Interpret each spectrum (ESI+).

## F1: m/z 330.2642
81.0700 213 C6H9+
105.0699 96 C8H9+
123.1168 100 C9H15+
147.1168 356 C11H15+
155.1066 307 C9H15O2+
165.1274 225 C11H17O+
182.1539 364 C11H20NO+
214.1801 999 C12H24NO2+
232.1908 163 C12H26NO3+ (C6H10O lost)
330.2639 396 C18H36NO4+ (precursor)
Call: Ion C18H36NO4+, likely [M+H]+ of C18H35NO4; structure open. Likely class: Fatty Acyls. Observed at 498 s.

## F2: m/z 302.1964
85.0285 660 C4H5O2+
127.0389 482 C6H7O3+
135.0803 518 C9H11O+
161.0961 403 C11H13O+
167.1066 550 C10H15O2+
179.1066 511
193.1222 228 C12H17O2+
195.1015 225
211.1328 945 C12H19O3+ (C3H9NO2 lost)
253.1434 999 C14H21O4+ (CH7NO lost)
Call: Ion C15H28NO5+, likely [M+NH4]+ of C15H24O5; structure open. Observed at 500 s.

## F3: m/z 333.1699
107.0856 339 C8H11+
109.1013 295 C8H13+
121.1012 279 C9H13+
153.0910 691 C9H13O2+
195.1015 999 C11H15O3+
224.1364 501
301.1172 416
315.1584 497 C19H23O4+ (H2O lost)
315.1951 311
333.1683 677 C19H25O5+ (precursor)
Call: Ion formula C19H25O5+; adduct and structure open. Observed at 503 s.

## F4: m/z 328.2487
95.0856 104 C7H11+
97.0649 132 C6H9O+
99.0442 57 C5H7O2+
113.0962 240 C7H13O+
121.1012 35
125.0962 48 C8H13O+
155.1068 999 C9H15O2+
265.1800 58 C16H25O3+ (C2H9NO lost)
279.1594 63
293.2119 50 C18H29O3+ (H2O + NH3 lost)
Call: Ion C18H34NO4+, likely [M+NH4]+ of C18H30O4; structure open. Observed at 503 s.

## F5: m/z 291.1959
95.0855 235 C7H11+
107.0856 255 C8H11+
111.0805 449 C7H11O+
123.0804 221 C8H11O+
151.0755 999 C9H11O2+
189.1275 434 C13H17O+
207.1381 718 C13H19O2+ (C5H8O lost)
231.1381 293 C15H19O2+ (C3H8O lost)
273.1849 304 C18H25O2+ (H2O lost)
291.1955 639 C18H27O3+ (precursor)
Call: Ion formula C18H27O3+; adduct and structure open. Observed at 507 s.

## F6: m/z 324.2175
88.0758 638 C4H10NO+
109.1013 90 C8H13+
114.0550 88 C5H8NO2+
135.0804 78 C9H11O+
149.1326 101 C11H17+
195.1380 194 C12H19O2+
250.1439 143 C14H20NO3+ (C4H10O lost)
278.2115 161 C17H28NO2+ (CH2O2 lost)
306.2067 203 C18H28NO3+ (H2O lost)
324.2171 999 C18H30NO4+ (precursor)
Call: Ion formula C18H30NO4+; adduct and structure open. Observed at 507 s.

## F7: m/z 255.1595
95.0856 50 C7H11+
109.1012 170 C8H13+
125.0961 44 C8H13O+
137.0961 68 C9H13O+
139.0753 119 C8H11O2+
149.1326 119 C11H17+
151.1482 108 C11H19+
167.1431 88 C11H19O+ (C3H4O3 lost)
195.1380 999 C12H19O2+ (C2H4O2 lost)
255.1590 97 C14H23O4+ (precursor)
Call: Ion formula C14H23O4+; adduct and structure open. Observed at 508 s.

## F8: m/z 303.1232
93.0699 58 C7H9+
111.0804 384 C7H11O+
137.0597 65 C8H9O2+
165.0547 194 C9H9O3+
191.0338 69 C10H7O4+
209.0445 999 C10H9O5+ (C7H10 lost)
247.1327 54 C15H19O3+ (C2O2 lost)
257.1174 66 C16H17O3+ (CH2O2 lost)
275.1279 345 C16H19O4+ (CO lost)
303.1230 708 C17H19O5+ (precursor)
Call: Ion formula C17H19O5+; adduct and structure open. Observed at 509 s.

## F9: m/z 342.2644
85.0286 999 C4H5O2+
95.0492 460 C6H7O+
95.0856 106 C7H11+
181.1587 133 C12H21O+
219.1383 129
283.1907 438 C16H27O4+ (C3H9N lost)
292.1910 234
293.1390 140
310.2021 126
342.2649 545 C19H36NO4+ (precursor)
Call: Ion formula C19H36NO4+; adduct and structure open. Likely class: Fatty Acyls. Observed at 510 s.

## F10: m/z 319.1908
93.0700 338 C7H9+
95.0856 506 C7H11+
107.0856 555 C8H11+
119.0856 326 C9H11+
125.0961 366 C8H13O+
151.0754 389 C9H11O2+
165.0548 679 C9H9O3+
179.0704 619 C10H11O3+
301.1802 523 C19H25O3+ (H2O lost)
319.1903 999 C19H27O4+ (precursor)
Call: Ion formula C19H27O4+; adduct and structure open. Observed at 510 s.

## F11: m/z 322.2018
83.0493 62 C5H7O+
107.0856 56 C8H11+
119.0855 80 C9H11+
165.0546 57 C9H9O3+
187.1118 80 C13H15O+
227.1432 63 C16H19O+ (C2H9NO3 lost)
241.1590 55 C17H21O+ (CH7NO3 lost)
287.1643 999 C18H23O3+ (H2O + NH3 lost)
305.1747 273 C18H25O4+ (NH3 lost)
322.2028 126 C18H28NO4+ (precursor)
Call: Ion C18H28NO4+, likely [M+NH4]+ of C18H24O4; structure open. Observed at 512 s.
Candidates for C18H24O4 [M+NH4]+, with the chance of each: 0.14 CC1=CC(=O)C(C)(CCC(=O)O)C2C3CC4CC12CC4(C)O3; 0.13 CC(C=CC1(O)C(C)=C(C2CC2)C(=O)CC1(C)C)=CC(=O)O; 0.06 C=CCC1=C(C)C(O)(C=CC(C)=CC(=O)O)C(C)(C)CC1=O; 0.06 CC12CCC34CC3(CC(=O)O)C(=O)CCC4C1(C)CCC2=O; 0.61 other

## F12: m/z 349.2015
95.0491 358 C6H7O+
95.0856 348 C7H11+
107.0856 429 C8H11+
109.0648 353 C7H9O+
109.1012 347 C8H13+
119.0854 359 C9H11+
151.0755 341 C9H11O2+
313.1799 361 C20H25O3+ (2 H2O lost)
331.1910 629 C20H27O4+ (H2O lost)
349.2008 999 C20H29O5+ (precursor)
Call: Ion formula C20H29O5+; adduct and structure open. Observed at 512 s.

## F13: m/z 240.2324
81.0701 163 C6H9+
84.0809 385 C5H10N+
95.0856 319 C7H11+
109.1012 105 C8H13+
121.1011 87 C9H13+
127.1118 115 C8H15O+
153.1275 93 C10H17O+ (C5H13N lost)
170.1540 118 C10H20NO+ (C5H10 lost)
223.1698 99
240.2322 999 C15H30NO+ (precursor)
Call: Ion formula C15H30NO+; adduct and structure open. Observed at 514 s.

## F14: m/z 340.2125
107.0856 159 C8H11+
119.0856 167 C9H11+
133.1012 325 C10H13+
159.1169 208 C12H15+
161.0962 999 C11H13O+
175.1118 266 C12H15O+
185.1325 258 C14H17+
187.1118 270 C13H15O+
203.1432 154 C14H19O+
263.1643 388 C16H23O3+ (C2H7NO2 lost)
Call: Ion C18H30NO5+, likely [M+NH4]+ of C18H26O5; structure open. Observed at 515 s.

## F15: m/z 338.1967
83.0493 581 C5H7O+
107.0856 472 C8H11+
131.0856 560 C10H11+
149.0962 622 C10H13O+
159.0806 599 C11H11O+
173.1326 557 C13H17+
175.1119 999 C12H15O+
177.0911 876 C11H13O2+
201.1274 615 C14H17O+
243.1383 471 C16H19O2+ (C2H9NO3 lost)
Call: Ion formula C18H28NO5+; adduct and structure open. Observed at 517 s.

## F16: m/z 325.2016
81.0701 180 C6H9+
95.0856 184 C7H11+
107.0856 265 C8H11+
113.0961 999 C7H13O+
119.0855 179 C9H11+
121.1012 191 C9H13+
141.0910 917 C8H13O2+
191.1066 229 C12H15O2+
237.1122 654 C13H17O4+ (C5H12O lost)
265.1439 298 C15H21O4+ (C3H8O lost)
Call: Ion formula C18H29O5+; adduct and structure open. Observed at 517 s.

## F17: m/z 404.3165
98.0601 63 C5H8NO+
101.0598 164 C5H9O2+
107.0855 39 C8H11+
109.1012 37 C8H13+
118.0863 32 C5H12NO2+
201.1637 53 C15H21+
304.2273 72 C19H30NO2+
318.2431 65 C20H32NO2+ (C5H10O lost)
336.2535 713 C20H34NO3+ (C5H8 lost)
404.3164 999 C25H42NO3+ (precursor)
Call: Ion formula C25H42NO3+; adduct and structure open. Observed at 518 s.

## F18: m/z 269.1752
81.0701 364 C6H9+
95.0856 332 C7H11+
105.0336 567 C7H5O+
107.0855 370 C8H11+
109.1013 351 C8H13+
121.1012 332 C9H13+
145.1013 309 C11H13+
149.0600 267
185.0365 334
205.1225 999 C13H17O2+ (C2H8O2 lost)
Call: Ion formula C15H25O4+; adduct and structure open. Observed at 521 s.

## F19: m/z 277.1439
83.0857 175 C6H11+
95.0492 99 C6H7O+
111.0804 190 C7H11O+
123.0440 444 C7H7O2+
151.0390 139 C8H7O3+
153.0910 108 C9H13O2+
193.0859 138 C11H13O3+ (C5H8O lost)
235.1329 362 C14H19O3+ (C2H2O lost)
237.1122 96 C13H17O4+ (C3H4 lost)
277.1435 999 C16H21O4+ (precursor)
Call: Ion formula C16H21O4+; adduct and structure open. Observed at 526 s.

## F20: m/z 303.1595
83.0856 109 C6H11+
161.0960 109 C11H13O+
201.0910 224 C13H13O2+
202.0987 243 C13H14O2+•
203.1065 388 C13H15O2+
227.1067 213 C15H15O2+ (C3H8O2 lost)
243.1380 126 C16H19O2+ (C2H4O2 lost)
245.1172 952 C15H17O3+ (C3H6O lost)
261.1485 223 C16H21O3+ (C2H2O lost)
303.1591 999 C18H23O4+ (precursor)
Call: Ion formula C18H23O4+; adduct and structure open. Observed at 527 s.

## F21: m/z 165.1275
79.0544 21 C6H7+ (C5H10O lost)
81.0701 112 C6H9+ (C5H8O lost)
93.0699 20 C7H9+ (C4H8O lost)
95.0856 44 C7H11+ (C4H6O lost)
105.0700 99 C8H9+ (C3H8O lost)
109.0649 170 C7H9O+ (C4H8 lost)
119.0856 47 C9H11+ (C2H6O lost)
121.1012 95 C9H13+ (C2H4O lost)
147.1169 45 C11H15+ (H2O lost)
165.1275 999 C11H17O+ (precursor)
Call: Ion formula C11H17O+; adduct and structure open. Observed at 529 s.

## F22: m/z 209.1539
93.0700 168 C7H9+
107.0856 248 C8H11+
121.1012 204 C9H13+ (C4H8O2 lost)
133.1013 140 C10H13+ (C3H8O2 lost)
135.0805 188 C9H11O+ (C4H10O lost)
149.0963 210 C10H13O+ (C3H8O lost)
149.1326 327 C11H17+ (C2H4O2 lost)
173.1327 171 C13H17+ (2 H2O lost)
191.1431 333 C13H19O+ (H2O lost)
209.1537 999 C13H21O2+ (precursor)
Call: Ion formula C13H21O2+; adduct and structure open. Observed at 531 s.

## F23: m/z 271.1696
109.0285 34 C6H5O2+
145.1012 70 C11H13+
159.1171 31 C12H15+
161.0598 278 C10H9O2+
173.0962 181 C12H13O+ (C6H10O lost)
187.1117 207 C13H15O+ (C5H8O lost)
215.1069 654 C14H15O2+ (C4H8 lost)
229.1588 56 C16H21O+ (C2H2O lost)
253.1064 70
271.1693 999 C18H23O2+ (precursor)
Call: Ion formula C18H23O2+; adduct and structure open. Observed at 531 s.

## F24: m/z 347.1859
81.0701 347 C6H9+
95.0856 353 C7H11+
107.0856 377 C8H11+
119.0855 335 C9H11+
121.1012 652 C9H13+
135.0804 400 C9H11O+
301.1797 373 C19H25O3+ (CH2O2 lost)
315.1660 483
329.1747 498 C20H25O4+ (H2O lost)
347.1848 999 C20H27O5+ (precursor)
Call: Ion formula C20H27O5+; adduct and structure open. Observed at 532 s.

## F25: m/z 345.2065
81.0700 153 C6H9+
93.0699 178 C7H9+
95.0855 188 C7H11+
105.0698 194 C8H9+
107.0855 146 C8H11+
119.0855 162 C9H11+
121.1011 180 C9H13+
165.0910 697 C10H13O2+
327.1961 172 C21H27O3+ (H2O lost)
345.2061 999 C21H29O4+ (precursor)
Call: Ion formula C21H29O4+; adduct and structure open. Observed at 538 s.

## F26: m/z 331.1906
99.0439 184 C5H7O2+
107.0855 248 C8H11+
109.1012 372 C8H13+
111.1168 260 C8H15+
119.0855 175 C9H11+
123.0440 370 C7H7O2+
145.1010 176 C11H13+
159.0805 296 C11H11O+
313.1800 333 C20H25O3+ (H2O lost)
331.1902 999 C20H27O4+ (precursor)
Call: Ion formula C20H27O4+; adduct and structure open. Observed at 538 s.

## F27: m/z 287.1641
95.0856 175 C7H11+
119.0855 251 C9H11+
147.0803 401 C10H11O+
149.0961 169 C10H13O+
162.9753 396
175.0753 307 C11H11O2+
227.1430 263 C16H19O+ (C2H4O2 lost)
269.1271 191
269.1543 312 C18H21O2+ (H2O lost)
287.1642 999 C18H23O3+ (precursor)
Call: Ion formula C18H23O3+; adduct and structure open. Observed at 541 s.

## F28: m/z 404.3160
95.0855 54 C7H11+
107.0855 63 C8H11+
109.1012 57 C8H13+
121.1011 49 C9H13+
135.1168 39 C10H15+
159.1168 28 C12H15+
201.1636 56 C15H21+
219.1744 239 C15H23O+
336.2531 263 C20H34NO3+ (C5H8 lost)
404.3160 999 C25H42NO3+ (precursor)
Call: Ion formula C25H42NO3+; adduct and structure open. Observed at 542 s.

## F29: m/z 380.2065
100.1120 999 C6H14N+
102.0549 161 C4H8NO2+
121.0647 696 C8H9O+
131.0491 210 C9H7O+
158.1175 340 C8H16NO2+
160.1332 483 C8H18NO2+
331.1545 77 C19H23O5+ (CH7NO lost)
345.1698 80 C20H25O5+ (H2O + NH3 lost)
348.1813 77 C19H26NO5+ (CH4O lost)
363.1800 82 C20H27O6+ (NH3 lost)
Call: Ion formula C20H30NO6+; adduct and structure open. Observed at 542 s.

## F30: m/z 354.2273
97.0647 159 C6H9O+
109.0648 164 C7H9O+
111.0804 127 C7H11O+
113.0960 269 C7H13O+
151.0754 913 C9H11O2+
151.1115 116 C10H15O+
155.1066 999 C9H15O2+
165.0909 141 C10H13O2+
263.1644 118 C16H23O3+ (C3H9NO2 lost)
305.1744 470 C18H25O4+ (CH7NO lost)
Call: Ion C19H32NO5+, likely [M+NH4]+ of C19H28O5; structure open. Observed at 542 s.

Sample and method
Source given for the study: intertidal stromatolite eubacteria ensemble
Acquired on: Q Exactive
Study design: Dissolved organic matter in water from an intertidal stromatolite barrage pool was profiled at ten flagged sites over two days. The data pair with extracts of stromatolite substrate cores from the same site. Site S9 is marine water.
Sample metadata: method: C18 reverse phase, positive ESI, Q Exactive; material: pool water (dissolved organic matter); site: S9; setting: marine water
Project: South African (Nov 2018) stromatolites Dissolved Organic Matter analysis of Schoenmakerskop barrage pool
